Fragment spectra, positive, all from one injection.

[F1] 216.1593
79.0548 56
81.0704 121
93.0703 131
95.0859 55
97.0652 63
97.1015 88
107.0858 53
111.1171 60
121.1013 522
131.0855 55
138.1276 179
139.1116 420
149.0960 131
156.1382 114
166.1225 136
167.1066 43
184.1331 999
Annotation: Main product ions: 184.1331 C10H18NO2+, 121.1013 C9H13+. C11H22NO3+; most likely C11H21NO3 as [M+H]+. No structure assigned. Estimated probability 1.00. Retention 6.5 min.

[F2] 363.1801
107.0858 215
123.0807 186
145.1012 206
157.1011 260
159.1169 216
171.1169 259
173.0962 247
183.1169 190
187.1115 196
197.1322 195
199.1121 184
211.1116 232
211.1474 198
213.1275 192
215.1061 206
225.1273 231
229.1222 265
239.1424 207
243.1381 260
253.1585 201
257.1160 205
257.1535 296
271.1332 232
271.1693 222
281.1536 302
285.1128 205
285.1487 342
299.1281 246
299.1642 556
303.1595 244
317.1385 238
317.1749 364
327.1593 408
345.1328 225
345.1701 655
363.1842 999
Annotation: Unknown. Retention 6.4 min.

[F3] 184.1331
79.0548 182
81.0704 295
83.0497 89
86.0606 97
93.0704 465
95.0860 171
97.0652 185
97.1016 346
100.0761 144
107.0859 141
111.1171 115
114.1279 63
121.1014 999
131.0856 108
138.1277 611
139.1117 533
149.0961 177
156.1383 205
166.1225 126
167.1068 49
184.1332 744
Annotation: Main product ions: 139.1117 C9H15O+, 138.1277 C9H16N+, 121.1014 C9H13+, 97.1016 C7H13+, 93.0704 C7H9+, 81.0704 C6H9+. Level 3: related to the [M+H-H2O]+ ion of Sebacic acid, O=C(O)CCCCCCCCC(=O)O, with +HN -O (-0.9840 Da). That gives C10H18NO2+. The link is tentative. Possibly an in-source product of F1. Retention 6.5 min.

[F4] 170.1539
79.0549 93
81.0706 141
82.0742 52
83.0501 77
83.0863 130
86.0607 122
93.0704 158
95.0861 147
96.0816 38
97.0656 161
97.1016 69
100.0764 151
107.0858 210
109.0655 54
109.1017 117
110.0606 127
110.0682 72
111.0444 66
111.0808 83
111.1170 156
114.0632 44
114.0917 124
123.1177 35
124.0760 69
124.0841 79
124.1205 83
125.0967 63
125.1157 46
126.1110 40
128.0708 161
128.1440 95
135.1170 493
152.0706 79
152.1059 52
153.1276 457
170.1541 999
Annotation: Peaks explained: 153.1276 C10H17O+, 135.1170 C10H15+. Ion formula C10H20NO+; adduct and structure open. Estimated probability 1.00. Retention 7.4 min.

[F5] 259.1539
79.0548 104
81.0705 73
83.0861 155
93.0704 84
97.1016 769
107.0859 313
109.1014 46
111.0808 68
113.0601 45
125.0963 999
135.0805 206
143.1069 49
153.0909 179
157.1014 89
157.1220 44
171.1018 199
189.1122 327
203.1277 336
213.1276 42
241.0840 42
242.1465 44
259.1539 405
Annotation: Main product ions: 125.0963 C8H13O+, 97.1016 C7H13+. Ion formula C13H23O5+; adduct and structure open. Estimated probability 1.00. Retention 6.4 min.

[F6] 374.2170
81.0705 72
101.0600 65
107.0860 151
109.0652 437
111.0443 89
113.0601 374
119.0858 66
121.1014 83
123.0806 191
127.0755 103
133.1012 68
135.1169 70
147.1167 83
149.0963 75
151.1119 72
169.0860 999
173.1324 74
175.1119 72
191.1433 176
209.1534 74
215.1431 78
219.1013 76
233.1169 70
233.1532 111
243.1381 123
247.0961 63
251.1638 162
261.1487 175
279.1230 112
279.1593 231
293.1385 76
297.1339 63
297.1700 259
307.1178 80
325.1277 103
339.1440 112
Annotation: Assigned ions: 169.0860 C9H13O3+, 113.0601 C6H9O2+, 109.0652 C7H9O+. Ion formula C18H32NO7+; adduct and structure open. Estimated probability 0.90. Retention 6.8 min.

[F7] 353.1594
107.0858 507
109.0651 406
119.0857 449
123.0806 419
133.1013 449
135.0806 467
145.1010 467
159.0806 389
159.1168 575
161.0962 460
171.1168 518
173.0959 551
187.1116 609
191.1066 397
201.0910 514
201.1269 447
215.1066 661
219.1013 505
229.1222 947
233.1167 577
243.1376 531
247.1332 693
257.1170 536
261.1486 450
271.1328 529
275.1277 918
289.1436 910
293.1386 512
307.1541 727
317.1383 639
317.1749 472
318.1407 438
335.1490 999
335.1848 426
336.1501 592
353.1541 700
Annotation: No confident match or formula. Retention 6.4 min.

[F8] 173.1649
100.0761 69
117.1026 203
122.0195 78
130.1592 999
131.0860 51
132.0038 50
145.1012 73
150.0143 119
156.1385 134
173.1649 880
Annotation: Main product ions: 130.1592 C8H20N+, 117.1026 C5H13N2O+. C9H21N2O+; most likely C9H20N2O as [M+H]+. No structure assigned. Estimated probability 0.99. Retention 7.2 min.
Structure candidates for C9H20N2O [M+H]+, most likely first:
- 1,1-dibutylurea, CCCCN(CCCC)C(N)=O: 0.37
- other: 0.63

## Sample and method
Source given for the study: environmental samples
MS platform: Q Exactive
Preparation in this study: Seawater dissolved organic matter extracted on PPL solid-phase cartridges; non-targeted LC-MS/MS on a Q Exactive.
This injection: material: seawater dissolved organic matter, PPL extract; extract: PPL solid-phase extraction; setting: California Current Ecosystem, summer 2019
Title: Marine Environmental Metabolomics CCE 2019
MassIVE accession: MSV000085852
